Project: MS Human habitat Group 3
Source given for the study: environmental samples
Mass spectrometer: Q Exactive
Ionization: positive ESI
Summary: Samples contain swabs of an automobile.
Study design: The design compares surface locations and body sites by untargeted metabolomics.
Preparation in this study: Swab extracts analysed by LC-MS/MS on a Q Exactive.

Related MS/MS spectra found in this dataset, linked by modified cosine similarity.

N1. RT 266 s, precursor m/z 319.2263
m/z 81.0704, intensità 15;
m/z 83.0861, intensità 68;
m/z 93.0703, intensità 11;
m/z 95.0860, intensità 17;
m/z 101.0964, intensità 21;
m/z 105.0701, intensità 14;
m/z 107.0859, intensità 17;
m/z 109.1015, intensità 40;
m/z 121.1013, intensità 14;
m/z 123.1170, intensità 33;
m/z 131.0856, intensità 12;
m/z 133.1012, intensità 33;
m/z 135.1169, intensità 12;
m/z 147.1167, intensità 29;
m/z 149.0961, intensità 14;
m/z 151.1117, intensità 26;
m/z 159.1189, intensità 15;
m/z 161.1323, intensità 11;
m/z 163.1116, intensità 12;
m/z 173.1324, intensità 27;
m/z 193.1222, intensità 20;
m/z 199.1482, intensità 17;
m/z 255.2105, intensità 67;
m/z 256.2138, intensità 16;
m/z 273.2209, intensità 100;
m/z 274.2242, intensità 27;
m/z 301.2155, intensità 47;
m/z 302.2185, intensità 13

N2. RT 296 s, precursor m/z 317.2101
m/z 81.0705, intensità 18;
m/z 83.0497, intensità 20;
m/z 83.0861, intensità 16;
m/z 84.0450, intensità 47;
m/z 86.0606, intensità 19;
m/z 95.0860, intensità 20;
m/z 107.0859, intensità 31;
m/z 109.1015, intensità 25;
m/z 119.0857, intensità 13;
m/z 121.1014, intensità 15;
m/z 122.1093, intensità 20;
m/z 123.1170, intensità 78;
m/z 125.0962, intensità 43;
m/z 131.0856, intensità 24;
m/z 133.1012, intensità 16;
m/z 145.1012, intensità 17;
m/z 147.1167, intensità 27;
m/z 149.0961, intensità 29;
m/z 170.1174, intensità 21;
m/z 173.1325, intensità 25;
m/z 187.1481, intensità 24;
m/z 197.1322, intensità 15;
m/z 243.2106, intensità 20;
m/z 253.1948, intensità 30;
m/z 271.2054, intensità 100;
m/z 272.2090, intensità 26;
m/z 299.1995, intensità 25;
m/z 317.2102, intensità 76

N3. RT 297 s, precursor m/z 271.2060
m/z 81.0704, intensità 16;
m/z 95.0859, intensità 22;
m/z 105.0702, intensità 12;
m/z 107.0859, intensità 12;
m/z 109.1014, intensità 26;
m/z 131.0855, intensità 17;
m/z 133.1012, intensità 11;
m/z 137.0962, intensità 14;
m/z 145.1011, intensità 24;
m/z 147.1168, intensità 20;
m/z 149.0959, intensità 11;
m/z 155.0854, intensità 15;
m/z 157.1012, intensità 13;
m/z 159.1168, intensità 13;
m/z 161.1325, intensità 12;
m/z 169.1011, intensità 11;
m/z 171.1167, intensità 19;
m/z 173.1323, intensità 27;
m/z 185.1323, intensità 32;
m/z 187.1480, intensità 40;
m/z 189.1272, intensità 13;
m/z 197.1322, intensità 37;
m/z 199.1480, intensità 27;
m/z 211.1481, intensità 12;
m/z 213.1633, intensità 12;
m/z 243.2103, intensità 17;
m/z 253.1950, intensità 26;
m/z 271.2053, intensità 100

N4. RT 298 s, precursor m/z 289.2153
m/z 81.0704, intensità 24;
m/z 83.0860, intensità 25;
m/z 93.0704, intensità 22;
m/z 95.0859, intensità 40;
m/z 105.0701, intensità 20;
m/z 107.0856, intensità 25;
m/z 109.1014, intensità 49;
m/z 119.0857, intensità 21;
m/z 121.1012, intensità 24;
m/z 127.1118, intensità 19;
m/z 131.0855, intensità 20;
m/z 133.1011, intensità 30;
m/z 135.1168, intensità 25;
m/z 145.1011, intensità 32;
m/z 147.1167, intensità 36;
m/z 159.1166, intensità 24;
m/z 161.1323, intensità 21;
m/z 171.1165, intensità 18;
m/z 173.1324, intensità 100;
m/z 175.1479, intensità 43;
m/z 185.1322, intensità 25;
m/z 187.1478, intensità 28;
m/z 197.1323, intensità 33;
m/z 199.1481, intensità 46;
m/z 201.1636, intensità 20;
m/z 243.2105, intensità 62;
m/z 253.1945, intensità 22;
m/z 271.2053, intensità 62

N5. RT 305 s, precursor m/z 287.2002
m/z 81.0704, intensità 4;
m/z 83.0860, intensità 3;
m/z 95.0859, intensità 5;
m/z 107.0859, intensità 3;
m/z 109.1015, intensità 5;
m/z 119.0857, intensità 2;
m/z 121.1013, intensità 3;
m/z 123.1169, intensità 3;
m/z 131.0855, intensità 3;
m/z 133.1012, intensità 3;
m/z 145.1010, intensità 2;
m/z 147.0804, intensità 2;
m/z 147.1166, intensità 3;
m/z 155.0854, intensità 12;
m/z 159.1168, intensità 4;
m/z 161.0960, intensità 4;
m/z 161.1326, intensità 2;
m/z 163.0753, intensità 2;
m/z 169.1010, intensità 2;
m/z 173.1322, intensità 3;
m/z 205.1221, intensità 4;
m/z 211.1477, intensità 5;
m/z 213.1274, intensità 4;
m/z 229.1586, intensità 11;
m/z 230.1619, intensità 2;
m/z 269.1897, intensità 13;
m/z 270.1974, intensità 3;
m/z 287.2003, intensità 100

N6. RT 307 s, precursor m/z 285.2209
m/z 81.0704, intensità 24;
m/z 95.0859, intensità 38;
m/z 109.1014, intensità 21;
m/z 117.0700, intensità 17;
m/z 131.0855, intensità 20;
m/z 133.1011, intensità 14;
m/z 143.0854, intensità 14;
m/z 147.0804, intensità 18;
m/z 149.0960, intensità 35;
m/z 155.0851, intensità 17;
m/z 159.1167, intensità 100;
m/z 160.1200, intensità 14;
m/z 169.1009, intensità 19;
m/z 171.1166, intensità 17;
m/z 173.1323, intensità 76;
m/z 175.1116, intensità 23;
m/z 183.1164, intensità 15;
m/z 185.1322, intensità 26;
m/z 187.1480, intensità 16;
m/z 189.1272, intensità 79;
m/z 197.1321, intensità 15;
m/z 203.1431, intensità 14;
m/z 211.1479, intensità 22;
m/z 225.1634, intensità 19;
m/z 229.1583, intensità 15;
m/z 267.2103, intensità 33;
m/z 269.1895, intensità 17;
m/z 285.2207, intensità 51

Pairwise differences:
N3 to N4: +18.0093, +H2O
N4 to N1: +30.0110, +CH2O
N4 to N2: +27.9948, +CO
N3 to N5: +15.9942, +O
N3 to N6: +14.0150, +CH2

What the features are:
N4: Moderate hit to androstanedione, C12CCC3C4CCC(=O)C4(C)CCC3C1(C)CCC(=O)C2; C19H28O2 as [M+H]+. The formula is firmer than the structure.
N3: Ion formula C19H27O+; adduct and structure open. Co-elutes with N4, which gives this ion as a fragment: possibly formed in the source.
N1: Ion formula C20H31O3+; adduct and structure open.
N2: Ion formula C20H29O3+; adduct and structure open.
N5: Ion formula C19H27O2+; adduct and structure open.
N6: Ion formula C20H29O+; adduct and structure open.
